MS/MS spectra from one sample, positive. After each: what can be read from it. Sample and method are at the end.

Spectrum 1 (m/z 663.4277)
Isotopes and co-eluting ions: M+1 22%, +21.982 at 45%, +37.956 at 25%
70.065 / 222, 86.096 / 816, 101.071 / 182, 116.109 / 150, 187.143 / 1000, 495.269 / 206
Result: Ion C30H59N6O10+, likely [2M+H]+ of C15H29N3O5; structure open. This ion alone may not settle the call. Retention time: 280 s. CE 50.
Annotated peaks: 70.065 = C4H8N+ | 86.096 = C5H12N+ | 101.071 = C4H9N2O+ | 187.143 = C9H19N2O2+

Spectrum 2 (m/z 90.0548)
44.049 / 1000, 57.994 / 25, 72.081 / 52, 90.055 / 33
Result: Composition C3H8NO2+; not identified further. May be an in-source fragment. Retention time: 279 s. CE 50.
Annotated peaks: 44.049 = C2H6N+ loss of CH2O2 | 90.055 = C3H8NO2+ precursor

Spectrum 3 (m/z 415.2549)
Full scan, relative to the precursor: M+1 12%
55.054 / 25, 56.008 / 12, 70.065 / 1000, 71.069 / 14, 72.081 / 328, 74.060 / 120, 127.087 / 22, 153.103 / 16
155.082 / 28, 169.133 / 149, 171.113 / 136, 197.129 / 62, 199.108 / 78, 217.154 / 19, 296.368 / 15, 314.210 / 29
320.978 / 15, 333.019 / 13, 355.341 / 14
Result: Ion C19H35N4O6+, likely [M+H]+ of C19H34N4O6; structure open. Class: Polypeptides. Retention time: 280 s. CE 50.
Annotated peaks: 70.065 = C4H8N+ | 72.081 = C4H10N+ | 74.060 = C3H8NO+ | 169.133 = C9H17N2O+ | 171.113 = C8H15N2O2+ | 197.129 = C10H17N2O2+ | 199.108 = C9H15N2O3+
Chance of each structure for C19H34N4O6 [M+H]+: CC(C)C(NC(=O)C(NC(=O)C1CCCN1C(=O)C(N)C(C)O)C(C)C)C(=O)O (in silico) 0.21 | none of these 0.79

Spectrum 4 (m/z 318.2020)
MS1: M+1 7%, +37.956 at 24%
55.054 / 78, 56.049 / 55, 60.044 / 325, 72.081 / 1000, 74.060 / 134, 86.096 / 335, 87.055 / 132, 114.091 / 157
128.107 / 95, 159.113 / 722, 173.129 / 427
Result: Ion C14H28N3O5+, likely [M+H]+ of C14H27N3O5; structure open. Class: Carboxylic acids and derivatives. Retention time: 282 s. CE 50.
Annotated peaks: 55.054 = C4H7+ | 56.049 = C3H6N+ | 60.044 = C2H6NO+ | 72.081 = C4H10N+ | 74.060 = C3H8NO+ | 86.096 = C5H12N+ | 87.055 = C3H7N2O+ | 114.091 = C6H12NO+ | 128.107 = C7H14NO+ | 159.113 = C7H15N2O2+ | 173.129 = C8H17N2O2+
Chance of each structure for C14H27N3O5 [M+H]+: Ser-Val-Leu, CC(C)CC(NC(=O)C(NC(=O)C(N)CO)C(C)C)C(=O)O 0.12 | Ser-Leu-Val, CC(C)CC(NC(=O)C(N)CO)C(=O)NC(C(=O)O)C(C)C 0.06 | Ser-Val-Ile, CCC(C)C(NC(=O)C(NC(=O)C(N)CO)C(C)C)C(=O)O 0.04 | none of these 0.78

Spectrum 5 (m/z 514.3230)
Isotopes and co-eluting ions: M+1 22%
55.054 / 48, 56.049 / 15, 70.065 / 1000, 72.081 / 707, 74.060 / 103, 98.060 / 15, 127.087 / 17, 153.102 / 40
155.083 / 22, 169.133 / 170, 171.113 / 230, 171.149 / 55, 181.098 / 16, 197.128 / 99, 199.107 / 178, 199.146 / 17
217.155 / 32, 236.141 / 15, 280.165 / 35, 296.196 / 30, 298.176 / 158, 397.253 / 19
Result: Ion C24H44N5O7+, likely [M+H]+ of C24H43N5O7; structure open. Class: Polypeptides. Retention time: 279 s. CE 50.
Annotated peaks: 55.054 = C4H7+ | 70.065 = C4H8N+ | 72.081 = C4H10N+ | 74.060 = C3H8NO+ | 153.102 = C8H13N2O+ | 169.133 = C9H17N2O+ | 171.113 = C8H15N2O2+ | 171.149 = C9H19N2O+ | 197.128 = C10H17N2O2+ | 199.107 = C9H15N2O3+ | 298.176 = C14H24N3O4+
Chance of each structure for C24H43N5O7 [M+H]+: CC(C)C(NC(=O)C(NC(=O)C(NC(=O)C1CCCN1C(=O)C(N)C(C)O)C(C)C)C(C)C)C(=O)O (in silico) 0.22 | none of these 0.78

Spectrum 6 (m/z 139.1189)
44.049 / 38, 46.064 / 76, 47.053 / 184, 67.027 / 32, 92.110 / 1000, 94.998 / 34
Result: Unassigned. Retention time: 280 s. CE 50.

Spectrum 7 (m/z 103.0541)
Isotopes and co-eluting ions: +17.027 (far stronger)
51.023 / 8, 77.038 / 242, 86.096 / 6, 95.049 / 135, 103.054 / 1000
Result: Composition C8H7+; not identified further. Retention time: 281 s. CE 50.
Annotated peaks: 77.038 = C6H5+ loss of C2H2 | 103.054 = C8H7+ precursor

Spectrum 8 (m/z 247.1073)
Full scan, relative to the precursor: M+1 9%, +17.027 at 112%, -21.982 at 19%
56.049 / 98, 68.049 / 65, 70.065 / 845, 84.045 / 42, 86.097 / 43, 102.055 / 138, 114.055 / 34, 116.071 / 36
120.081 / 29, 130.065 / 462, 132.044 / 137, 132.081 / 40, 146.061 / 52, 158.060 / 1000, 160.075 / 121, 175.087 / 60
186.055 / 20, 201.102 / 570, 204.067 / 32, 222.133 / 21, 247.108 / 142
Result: Ion C13H15N2O3+, likely [M+H]+ of C13H14N2O3; structure open. Class: Carboxylic acids and derivatives. Retention time: 279 s. CE 50.
Annotated peaks: 56.049 = C3H6N+ | 68.049 = C4H6N+ | 70.065 = C4H8N+ | 84.045 = C4H6NO+ | 102.055 = C4H8NO2+ | 130.065 = C9H8N+ | 132.044 = C8H6NO+ | 146.061 = C9H8NO+ | 158.060 = C10H8NO+ loss of C3H7NO2 | 160.075 = C10H10NO+ loss of C3H5NO2 | 175.087 = C10H11N2O+ loss of C3H4O2 | 201.102 = C12H13N2O+ loss of CH2O2 | 247.108 = C13H15N2O3+ precursor
Chance of each structure for C13H14N2O3 [M+H]+: CC1NC(C(=O)O)CC12C(=O)Nc1ccccc12 (in silico) 0.10 | CC1NC(C)C2(OC1=O)C(=O)Nc1ccccc12 (in silico) 0.03 | none of these 0.87

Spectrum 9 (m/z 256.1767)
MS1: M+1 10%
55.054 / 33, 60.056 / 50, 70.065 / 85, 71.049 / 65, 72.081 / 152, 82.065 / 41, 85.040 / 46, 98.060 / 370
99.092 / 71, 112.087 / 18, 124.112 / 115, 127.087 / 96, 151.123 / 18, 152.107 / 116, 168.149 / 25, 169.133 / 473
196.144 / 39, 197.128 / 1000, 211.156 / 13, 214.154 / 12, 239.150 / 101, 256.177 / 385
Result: Ion C11H22N5O2+, likely [M+H]+ of C11H21N5O2; structure open. Class: Carboxylic acids and derivatives. Retention time: 282 s. CE 50.
Annotated peaks: 70.065 = C4H8N+ | 71.049 = C4H7O+ | 72.081 = C4H10N+ | 82.065 = C5H8N+ | 85.040 = C3H5N2O+ | 98.060 = C5H8NO+ | 99.092 = C5H11N2+ | 124.112 = C8H14N+ | 127.087 = C6H11N2O+ | 152.107 = C9H14NO+ | 169.133 = C9H17N2O+ loss of C2H5N3O | 197.128 = C10H17N2O2+ loss of CH5N3 | 239.150 = C11H19N4O2+ loss of NH3 | 256.177 = C11H22N5O2+ precursor
Chance of each structure for C11H21N5O2 [M+H]+: CC(C)C1NC(=O)C(CCCNC(=N)N)NC1=O (in silico) 0.20 | none of these 0.80

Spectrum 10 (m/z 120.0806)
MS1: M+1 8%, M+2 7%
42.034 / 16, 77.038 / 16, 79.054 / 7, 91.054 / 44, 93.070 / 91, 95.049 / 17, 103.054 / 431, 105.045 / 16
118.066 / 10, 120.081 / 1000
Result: Composition C8H10N+; not identified further. May be an in-source fragment. Retention time: 281 s. CE 50.
Annotated peaks: 91.054 = C7H7+ loss of CH3N | 93.070 = C7H9+ loss of HCN | 103.054 = C8H7+ loss of NH3 | 120.081 = C8H10N+ precursor

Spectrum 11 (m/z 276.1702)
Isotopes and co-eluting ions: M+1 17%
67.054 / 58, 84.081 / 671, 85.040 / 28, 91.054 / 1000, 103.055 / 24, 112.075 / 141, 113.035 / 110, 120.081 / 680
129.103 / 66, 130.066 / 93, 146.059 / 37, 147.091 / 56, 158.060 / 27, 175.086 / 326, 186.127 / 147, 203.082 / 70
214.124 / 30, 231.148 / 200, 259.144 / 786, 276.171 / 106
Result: Ion C15H22N3O2+, likely [M+H]+ of C15H21N3O2; structure open. Class: Carboxylic acids and derivatives. Retention time: 280 s. CE 50.
Annotated peaks: 67.054 = C5H7+ | 84.081 = C5H10N+ | 91.054 = C7H7+ | 112.075 = C6H10NO+ | 113.035 = C4H5N2O2+ | 120.081 = C8H10N+ | 129.103 = C6H13N2O+ | 130.066 = C9H8N+ | 147.091 = C9H11N2+ | 175.086 = C10H11N2O+ | 186.127 = C13H16N+ loss of C2H6N2O2 | 231.148 = C14H19N2O+ loss of CH3NO | 259.144 = C15H19N2O2+ loss of NH3 | 276.171 = C15H22N3O2+ precursor
Chance of each structure for C15H21N3O2 [M+H]+: 3-(4-aminobutyl)-6-benzylpiperazine-2,5-dione, NCCCCC1NC(=O)C(Cc2ccccc2)NC1=O 0.17 | CC(C)(N)CC1NC(=O)C(Cc2ccccc2)NC1=O (in silico) 0.05 | none of these 0.78

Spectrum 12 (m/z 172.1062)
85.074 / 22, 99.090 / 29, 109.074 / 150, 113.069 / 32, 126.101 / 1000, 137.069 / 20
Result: No confident match or formula. Retention time: 281 s. CE 50.

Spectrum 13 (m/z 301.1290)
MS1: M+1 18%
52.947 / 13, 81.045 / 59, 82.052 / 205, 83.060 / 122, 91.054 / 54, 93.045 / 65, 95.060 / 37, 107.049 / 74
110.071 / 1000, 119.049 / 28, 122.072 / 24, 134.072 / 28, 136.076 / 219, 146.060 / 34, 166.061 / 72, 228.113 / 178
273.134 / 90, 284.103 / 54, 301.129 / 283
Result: Ion C15H17N4O3+, likely [M+H]+ of C15H16N4O3; structure open. Class: Carboxylic acids and derivatives. Retention time: 281 s. CE 50.
Annotated peaks: 81.045 = C4H5N2+ | 83.060 = C4H7N2+ | 91.054 = C7H7+ | 93.045 = C5H5N2+ | 107.049 = C7H7O+ | 110.071 = C5H8N3+ | 136.076 = C8H10NO+ | 166.061 = C7H8N3O2+ | 228.113 = C13H14N3O+ loss of C2H3NO2 | 273.134 = C14H17N4O2+ loss of CO | 284.103 = C15H14N3O3+ loss of NH3 | 301.129 = C15H17N4O3+ precursor
Chance of each structure: O=C1NC(Cc2cnc[nH]2)C(=O)NC1Cc1ccc(O)cc1 as [M+H]+ (in silico) 0.19 | YH dipeptide, NC(Cc1ccc(O)cc1)C(=O)NC(Cc1cnc[nH]1)C(=O)O as [M+H-H2O]+ 0.05 | none of these 0.76

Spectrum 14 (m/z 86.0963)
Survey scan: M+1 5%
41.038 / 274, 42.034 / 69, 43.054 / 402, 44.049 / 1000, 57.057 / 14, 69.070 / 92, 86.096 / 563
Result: Composition C5H12N+; not identified further. May be an in-source fragment. Retention time: 282 s. CE 50.
Annotated peaks: 41.038 = C3H5+ loss of C2H7N | 42.034 = C2H4N+ loss of C3H8 | 43.054 = C3H7+ loss of C2H5N | 44.049 = C2H6N+ loss of C3H6 | 69.070 = C5H9+ loss of NH3 | 86.096 = C5H12N+ precursor

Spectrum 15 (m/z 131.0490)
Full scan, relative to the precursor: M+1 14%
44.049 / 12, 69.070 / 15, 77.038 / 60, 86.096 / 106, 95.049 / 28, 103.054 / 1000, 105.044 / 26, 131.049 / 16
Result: Precursor ion composition C9H7O+; no structure assigned. Retention time: 282 s. CE 50.
Annotated peaks: 77.038 = C6H5+ loss of C3H2O | 103.054 = C8H7+ loss of CO | 131.049 = C9H7O+ precursor

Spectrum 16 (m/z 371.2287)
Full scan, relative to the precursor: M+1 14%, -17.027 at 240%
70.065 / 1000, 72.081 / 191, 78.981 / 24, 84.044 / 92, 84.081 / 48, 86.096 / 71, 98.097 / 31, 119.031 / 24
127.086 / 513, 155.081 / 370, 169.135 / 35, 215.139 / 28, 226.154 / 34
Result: Ion C17H31N4O5+, likely [M+H]+ of C17H30N4O5; structure open. Class: Polypeptides. Retention time: 281 s. CE 50.
Annotated peaks: 70.065 = C4H8N+ | 72.081 = C4H10N+ | 84.044 = C4H6NO+ | 84.081 = C5H10N+ | 86.096 = C5H12N+ | 127.086 = C6H11N2O+ | 155.081 = C7H11N2O2+
Chance of each structure for C17H30N4O5 [M+H]+: CC(C)C(NC(=O)C(NC(=O)C1CCCN1C(=O)CN)C(C)C)C(=O)O (in silico) 0.22 | none of these 0.78

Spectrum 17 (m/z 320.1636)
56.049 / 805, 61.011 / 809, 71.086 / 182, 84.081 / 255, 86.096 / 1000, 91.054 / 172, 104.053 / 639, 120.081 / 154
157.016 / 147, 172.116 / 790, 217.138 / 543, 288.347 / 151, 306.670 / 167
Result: Ion C13H26N3O4S+, likely [M+H]+ of C13H25N3O4S; structure open. Class: Carboxylic acids and derivatives. Retention time: 281 s. CE 50.
Annotated peaks: 56.049 = C3H6N+ | 61.011 = C2H5S+ | 71.086 = C5H11+ | 84.081 = C5H10N+ | 86.096 = C5H12N+ | 91.054 = C7H7+ | 104.053 = C4H10NS+ | 120.081 = C8H10N+ | 172.116 = C9H18NS+ | 217.138 = C10H21N2OS+
Chance of each structure for C13H25N3O4S [M+H]+: Met-Ile-Gly, CCC(C)C(NC(=O)C(N)CCSC)C(=O)NCC(=O)O 0.35 | Met-Leu-Gly, CSCCC(N)C(=O)NC(CC(C)C)C(=O)NCC(=O)O 0.08 | none of these 0.57

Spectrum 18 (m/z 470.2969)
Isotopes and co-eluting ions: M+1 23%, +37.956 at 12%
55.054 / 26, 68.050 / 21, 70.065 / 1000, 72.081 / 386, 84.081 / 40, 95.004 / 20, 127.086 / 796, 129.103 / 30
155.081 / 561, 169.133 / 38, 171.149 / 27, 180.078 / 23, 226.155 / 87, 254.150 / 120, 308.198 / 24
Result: Composition C22H40N5O6+; not identified further. Retention time: 282 s. CE 50.
Annotated peaks: 70.065 = C4H8N+ | 72.081 = C4H10N+ | 127.086 = C6H11N2O+ | 155.081 = C7H11N2O2+ | 226.155 = C11H20N3O2+ | 254.150 = C12H20N3O3+

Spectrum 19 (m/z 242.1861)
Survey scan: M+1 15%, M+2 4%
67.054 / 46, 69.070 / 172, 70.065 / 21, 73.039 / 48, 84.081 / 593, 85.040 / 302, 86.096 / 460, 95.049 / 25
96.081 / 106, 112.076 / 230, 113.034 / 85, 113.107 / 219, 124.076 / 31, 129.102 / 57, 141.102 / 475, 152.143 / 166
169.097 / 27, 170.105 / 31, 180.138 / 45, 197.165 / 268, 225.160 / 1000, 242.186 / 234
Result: Composition C12H24N3O2+; not identified further. Retention time: 280 s. CE 50.
Annotated peaks: 67.054 = C5H7+ | 69.070 = C5H9+ | 73.039 = C2H5N2O+ | 84.081 = C5H10N+ | 85.040 = C3H5N2O+ | 86.096 = C5H12N+ | 96.081 = C6H10N+ | 112.076 = C6H10NO+ | 113.034 = C4H5N2O2+ | 113.107 = C6H13N2+ | 129.102 = C6H13N2O+ | 141.102 = C7H13N2O+ | 152.143 = C10H18N+ loss of C2H6N2O2 | 180.138 = C11H18NO+ loss of CH6N2O | 197.165 = C11H21N2O+ loss of CH3NO | 225.160 = C12H21N2O2+ loss of NH3 | 242.186 = C12H24N3O2+ precursor

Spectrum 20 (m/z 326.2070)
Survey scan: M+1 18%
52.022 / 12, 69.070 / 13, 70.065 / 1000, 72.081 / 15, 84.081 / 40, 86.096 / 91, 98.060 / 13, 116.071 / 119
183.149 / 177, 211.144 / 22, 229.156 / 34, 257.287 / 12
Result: Ion C16H28N3O4+, likely [M+H]+ of C16H27N3O4; structure open. Retention time: 281 s. CE 50.
Annotated peaks: 70.065 = C4H8N+ | 84.081 = C5H10N+ | 86.096 = C5H12N+ | 116.071 = C5H10NO2+ | 183.149 = C10H19N2O+
Chance of each structure for C16H27N3O4 [M+H]+: Pro-Ile-Pro, CCC(C)C(NC(=O)C1CCCN1)C(=O)N1CCCC1C(=O)O 0.16 | Ile-Pro-Pro, CCC(C)C(N)C(=O)N1CCCC1C(=O)N1CCCC1C(=O)O 0.08 | Pro-Leu-Pro, CC(C)CC(NC(=O)C1CCCN1)C(=O)N1CCCC1C(=O)O 0.07 | none of these 0.69

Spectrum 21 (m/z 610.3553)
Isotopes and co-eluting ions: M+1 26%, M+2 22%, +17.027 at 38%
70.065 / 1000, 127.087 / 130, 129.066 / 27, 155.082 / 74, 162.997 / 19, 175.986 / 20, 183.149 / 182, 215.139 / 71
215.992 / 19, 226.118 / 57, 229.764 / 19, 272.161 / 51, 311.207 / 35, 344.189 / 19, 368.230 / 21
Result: Ion C28H48N7O8+, likely [M+H]+ of C28H47N7O8; structure open. Class: Polypeptides. Retention time: 282 s. CE 50.
Annotated peaks: 70.065 = C4H8N+ | 127.087 = C6H11N2O+ | 155.082 = C7H11N2O2+ | 183.149 = C10H19N2O+ | 215.139 = C10H19N2O3+ | 226.118 = C10H16N3O3+ | 272.161 = C12H22N3O4+

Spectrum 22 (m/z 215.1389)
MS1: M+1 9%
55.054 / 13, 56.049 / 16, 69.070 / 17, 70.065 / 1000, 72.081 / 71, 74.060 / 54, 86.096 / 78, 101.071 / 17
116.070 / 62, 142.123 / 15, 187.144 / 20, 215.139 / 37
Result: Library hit: H-Pro-Val-OH; C10H18N2O3; [M+H]+; CC(C)C(NC(=O)C1CCCN1)C(=O)O. Regioisomers cannot be ruled out by MS2. Belongs to Carboxylic acids and derivatives. Retention time: 282 s. CE 50.
Annotated peaks: 55.054 = C4H7+ | 69.070 = C5H9+ | 70.065 = C4H8N+ pyrrolinium (proline/pyrrolidine immonium) | 72.081 = C4H10N+ valine immonium | 74.060 = C3H8NO+ | 86.096 = C5H12N+ | 116.070 = C5H10NO2+ (*NC(C(=O)O)C(C)C) | 187.144 = C9H19N2O2+ loss of CO | 215.139 = C10H19N2O3+ precursor

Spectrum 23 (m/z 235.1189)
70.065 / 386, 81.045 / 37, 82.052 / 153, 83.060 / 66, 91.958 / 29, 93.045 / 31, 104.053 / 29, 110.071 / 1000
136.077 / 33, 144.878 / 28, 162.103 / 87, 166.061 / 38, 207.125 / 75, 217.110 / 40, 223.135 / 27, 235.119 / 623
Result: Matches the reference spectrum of Cyclo(his-pro). Formula C11H14N4O2, ion [M+H]+, structure O=C1NC(Cc2cnc[nH]2)C(=O)N2CCCC12. Class: Organic acids and derivatives > Carboxylic acids and derivatives. Retention time: 280 s. CE 50.
Annotated peaks: 70.065 = C4H8N+ | 81.045 = C4H5N2+ | 83.060 = C4H7N2+ | 93.045 = C5H5N2+ | 110.071 = C5H8N3+ | 162.103 = C9H12N3+ loss of C2H3NO2 | 166.061 = C7H8N3O2+ loss of C4H7N | 235.119 = C11H15N4O2+ precursor

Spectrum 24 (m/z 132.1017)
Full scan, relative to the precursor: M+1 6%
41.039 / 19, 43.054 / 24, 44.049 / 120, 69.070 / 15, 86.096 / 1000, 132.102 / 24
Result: Formula C6H13NO2, ion [M+H]+. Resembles Leucine (CC(C)CC(N)C(=O)O) but not peak for peak; possibly an isomer. Could also be Norleucine (CCCCC(N)C(=O)O). Compound class: Organic acids and derivatives > Carboxylic acids and derivatives. Retention time: 281 s. CE 50.
Annotated peaks: 41.039 = C3H5+ loss of C3H9NO2 | 43.054 = C3H7+ loss of C3H7NO2 | 44.049 = C2H6N+ loss of C4H8O2 | 69.070 = C5H9+ loss of CH5NO2 | 86.096 = C5H12N+ loss of CH2O2 | 132.102 = C6H14NO2+ precursor

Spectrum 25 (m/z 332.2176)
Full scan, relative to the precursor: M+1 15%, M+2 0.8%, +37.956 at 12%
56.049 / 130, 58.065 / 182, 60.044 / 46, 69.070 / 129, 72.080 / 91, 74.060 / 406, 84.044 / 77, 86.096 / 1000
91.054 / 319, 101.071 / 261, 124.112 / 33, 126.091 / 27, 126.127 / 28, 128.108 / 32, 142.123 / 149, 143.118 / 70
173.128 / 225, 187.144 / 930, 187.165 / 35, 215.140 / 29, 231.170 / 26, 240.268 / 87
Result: Ion C15H30N3O5+, likely [M+H]+ of C15H29N3O5; structure open. Retention time: 281 s. CE 50.
Annotated peaks: 56.049 = C3H6N+ | 58.065 = C3H8N+ | 60.044 = C2H6NO+ | 69.070 = C5H9+ | 72.080 = C4H10N+ | 74.060 = C3H8NO+ | 84.044 = C4H6NO+ | 86.096 = C5H12N+ | 91.054 = C7H7+ | 101.071 = C4H9N2O+ | 142.123 = C8H16NO+ | 143.118 = C7H15N2O+ | 173.128 = C8H17N2O2+ | 187.144 = C9H19N2O2+

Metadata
Source: Escherichia coli
Instrument: Thermo Orbitrap Exploris 240
Time: 2 h
Dose: 4x MIC
Material: culture supernatant
Strain: clinical isolate
Title: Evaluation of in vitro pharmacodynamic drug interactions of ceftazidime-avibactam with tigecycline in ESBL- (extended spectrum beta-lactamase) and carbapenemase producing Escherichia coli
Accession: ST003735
